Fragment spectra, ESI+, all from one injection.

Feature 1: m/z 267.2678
up to 15%: [81.0685 [C6H9+], 173.0945, 249.1456]
15 to 50%: [85.1014 [C6H13+], 93.0685 [C7H9+], 97.1035, 99.1083, 109.1008 [C8H13+], 111.1171 [C8H15+], 149.1347, 197.2174, 219.2129, 223.1695, 237.2307, 249.2571 [C18H33+]]
over 50%: [95.0856 [C7H11+]]
Assignment: The ion is C18H35O+. (p = 1.00). It comes off at 8.2 min.

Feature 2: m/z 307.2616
up to 15%: [81.0700 [C6H9+], 93.0711, 107.0813, 131.0899, 137.1337, 138.1358, 149.0964 [C10H13O+], 161.1359, 163.1470 [C12H19+], 166.1669, 175.1497, 177.1212, 177.1716, 184.0679, 191.1497, 219.2121 [C16H27+], 223.1644, 231.2076, 237.1846 [C15H25O2+], 245.2240 [C18H29+], 251.1708, 275.2424]
15 to 50%: [95.0844 [C7H11+], 109.1005 [C8H13+], 123.1175 [C9H15+], 243.2085 [C18H27+], 261.2210 [C18H29O+]]
over 50%: [307.2606 [C20H35O2+ (precursor)]]
Assignment: The ion is C20H35O2+. (p = 0.97). It comes off at 7.1 min.

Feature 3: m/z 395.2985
up to 15%: [105.0576, 113.1320 [C8H17+], 117.0937, 127.1122 [C8H15O+], 134.0901, 135.1001 [C6H15O3+], 157.1591 [C10H21O+], 165.0867, 195.1243, 209.1569, 221.1411, 222.1524, 239.1479 [C10H23O6+], 265.1555, 284.1778, 307.2430, 333.1597, 351.1573, 351.2784, 377.2851, 378.2809]
15 to 50%: [89.0606 [C4H9O2+], 133.0851 [C6H13O3+], 177.1107 [C8H17O4+], 201.1849 [C12H25O2+], 245.2110 [C14H29O3+], 283.1753 [C12H27O7+]]
over 50%: [395.2989 [C20H43O7+ (precursor)]]
Assignment: Likely formula C20H42O7 ([M+H]+, ion C20H43O7+). (p = 0.96). It comes off at 5.2 min.
Candidates for C20H42O7 [M+H]+, with the chance of each: CCCCCCCCOCCOCCOCCOCCOCCOCCO: 27%; something else: 73%

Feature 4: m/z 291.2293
up to 15%: [129.0539, 191.1390 [C11H20NaO+], 259.2032 [C16H28NaO+]]
over 50%: [291.2295 [C17H32NaO2+ (precursor)]]
Assignment: The ion is C17H32NaO2+. This ion alone may not settle the call. (p = 0.94). It comes off at 8.2 min.

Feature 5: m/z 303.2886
up to 15%: [89.0590, 91.0579, 97.1015 [C7H13+], 227.2369 [C15H31O+], 237.2199 [C16H29O+], 303.2924 [C18H39O3+ (precursor)]]
over 50%: [107.0702 [C4H11O3+]]
Assignment: Likely formula C18H38O3 ([M+H]+, ion C18H39O3+). (p = 0.96). It comes off at 7.5 min.
Candidates for C18H38O3 [M+H]+, with the chance of each: 2-(2-tetradecoxyethoxy)ethanol, CCCCCCCCCCCCCCOCCOCCO: 45%; something else: 55%

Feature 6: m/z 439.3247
up to 15%: [90.0628, 111.1161 [C8H15+], 113.1317 [C8H17+], 117.0914 [C6H13O2+], 178.1145, 195.1200, 202.1835, 221.1311, 239.1523, 246.2140, 265.1583, 283.1824, 316.1288, 328.2052, 333.1358, 351.1490, 351.2824, 419.2810, 437.1938]
15 to 50%: [89.0608 [C4H9O2+], 133.0864 [C6H13O3+], 135.0816, 157.1582 [C10H21O+], 177.1119 [C8H17O4+], 201.1839 [C12H25O2+], 245.2101 [C14H29O3+], 327.1996 [C14H31O8+]]
over 50%: [439.3271 [C22H47O8+ (precursor)]]
Assignment: Likely formula C22H46O8 ([M+H]+, ion C22H47O8+). (p = 0.95). It comes off at 5.2 min.
Candidates for C22H46O8 [M+H]+, with the chance of each: CCCCCCCCOCCOCCOCCOCCOCCOCCOCCO: 27%; something else: 73%

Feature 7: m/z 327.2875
up to 15%: [85.1051, 95.0849 [C7H11+], 97.1022 [C7H13+], 109.1010 [C8H13+], 123.0773, 125.1341, 126.1345, 163.1449, 165.1713, 181.1545, 181.1923, 189.1261, 197.1356, 248.2464, 251.2426, 266.2612, 269.2540, 287.2018, 299.2588 [C18H35O3+], 300.2634, 309.2758 [C20H37O2+], 325.2700]
15 to 50%: [123.1131, 247.2405 [C18H31+], 263.2354 [C18H31O+], 281.2449 [C18H33O2+], 327.2831]
over 50%: [265.2513 [C18H33O+]]
Assignment: The ion is C20H39O3+. (p = 0.95). It comes off at 7.9 min.

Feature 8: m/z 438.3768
up to 15%: [89.0579, 133.0845, 239.1505, 271.2552, 315.2867, 339.2808, 361.3309 [C21H45O4+], 377.3279 [C21H45O5+], 423.3543]
15 to 50%: [151.0962 [C6H15O4+], 422.3497 [C22H48NO6+], 438.3790 [C23H52NO6+ (precursor)]]
over 50%: [421.3518 [C23H49O6+]]
Assignment: The ion is C23H52NO6+. (p = 0.99). It comes off at 7.1 min.

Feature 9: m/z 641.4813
up to 15%: [87.0437 [C4H7O2+], 89.0584 [C4H9O2+], 117.0903 [C6H13O2+], 127.1479 [C9H19+], 131.0670, 178.1145, 227.2354 [C15H31O+], 265.1623 [C12H25O6+], 272.2654, 283.1725 [C12H27O7+], 309.1870, 315.2910 [C19H39O3+], 316.2910, 326.2998, 353.2091, 359.3124 [C21H43O4+], 397.2367, 435.3299 [C23H47O7+], 509.4045 [C27H57O8+], 559.4135, 639.3841]
15 to 50%: [133.0854 [C6H13O3+], 177.1117 [C8H17O4+], 221.1378 [C10H21O5+], 255.2324 [C16H31O2+], 271.2613 [C17H35O2+], 459.2773 [C20H43O11+]]
over 50%: [641.4817 [C33H69O11+ (precursor)]]
Assignment: Likely formula C33H68O11 ([M+H]+, ion C33H69O11+). (p = 0.94). It comes off at 7.0 min.
Candidates for C33H68O11 [M+H]+, with the chance of each: C13-Alcohol-10-ethoxylate, CCCCCCCCCCCCCOCCOCCOCCOCCOCCOCCOCCOCCOCCOCCO: 24%; CC(C)CCCCCCCCCCOCCOCCOCCOCCOCCOCCOCCOCCOCCOCCO: 6%; something else: 70%

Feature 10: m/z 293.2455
up to 15%: [81.0714, 91.0520, 95.0842 [C7H11+], 97.1041, 111.0836, 111.1143, 119.0816, 121.0620, 123.1147, 133.1004 [C10H13+], 137.1305, 139.1170, 146.1032, 151.1511, 161.1218, 162.1357, 163.1108 [C11H15O+], 181.1271, 195.1338, 224.1382, 225.1851 [C14H25O2+], 237.1847 [C15H25O2+], 244.2184]
15 to 50%: [109.1002 [C8H13+], 121.1020 [C9H13+], 243.2094 [C18H27+], 261.2208 [C18H29O+]]
over 50%: [293.2474 [C19H33O2+ (precursor)]]
Assignment: The ion is C19H33O2+. (p = 0.95). It comes off at 6.8 min.

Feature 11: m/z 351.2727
up to 15%: [87.0464, 89.0607 [C4H9O2+], 90.0687, 91.0534 [C7H7+], 105.0337 [C7H5O+], 107.0694 [C4H11O3+], 109.1019 [C8H13+], 113.1357, 119.0875, 135.0987, 151.0991, 151.1175, 157.1588 [C10H21O+], 165.0827, 181.0813, 195.1179, 221.1384 [C10H21O5+], 240.1455, 245.1481, 245.2096 [C14H29O3+], 251.1802, 263.2211 [C14H31O4+], 264.2313]
15 to 50%: [133.0852 [C6H13O3+], 177.1107 [C8H17O4+], 201.1806, 239.1469 [C10H23O6+]]
over 50%: [351.2728 [C18H39O6+ (precursor)]]
Assignment: Likely formula C18H38O6 ([M+H]+, ion C18H39O6+). Class: Organooxygen compounds. (p = 0.94). It comes off at 5.2 min.
Candidates for C18H38O6 [M+H]+, with the chance of each: 3,6,9,12,15-Pentaoxatricosan-1-ol, CCCCCCCCOCCOCCOCCOCCOCCO: 26%; something else: 74%

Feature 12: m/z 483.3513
up to 15%: [113.1330 [C8H17+], 115.0768, 117.0895 [C6H13O2+], 140.1538, 157.1584 [C10H21O+], 202.1919, 213.0875, 224.1349, 239.1481 [C10H23O6+], 280.2073, 309.1895 [C14H29O7+], 353.2146 [C16H33O8+], 361.1679, 362.2698, 377.2730, 379.1850, 395.2988 [C20H43O7+], 415.2051, 439.3072]
15 to 50%: [89.0587 [C4H9O2+], 133.0845 [C6H13O3+], 201.1850 [C12H25O2+], 221.1383 [C10H21O5+], 245.2090 [C14H29O3+], 283.1712, 371.2228]
over 50%: [177.1117 [C8H17O4+], 483.3489 [C24H51O9+ (precursor)]]
Assignment: Likely formula C24H50O9 ([M+H]+, ion C24H51O9+). (p = 0.93). It comes off at 5.2 min.
Candidates for C24H50O9 [M+H]+, with the chance of each: CCCCCCCCOCCOCCOCCOCCOCCOCCOCCOCCO: 26%; something else: 74%

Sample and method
Sample origin: Homo sapiens
MS platform: maXis
Study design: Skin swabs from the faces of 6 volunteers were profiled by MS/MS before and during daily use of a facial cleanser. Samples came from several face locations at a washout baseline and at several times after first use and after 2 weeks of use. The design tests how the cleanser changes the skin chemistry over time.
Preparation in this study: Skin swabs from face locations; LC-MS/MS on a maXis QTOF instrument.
Material: facial skin swab
Treatment: Colgate facial cleanser
Time: day 1, 24 hours after first use
Project: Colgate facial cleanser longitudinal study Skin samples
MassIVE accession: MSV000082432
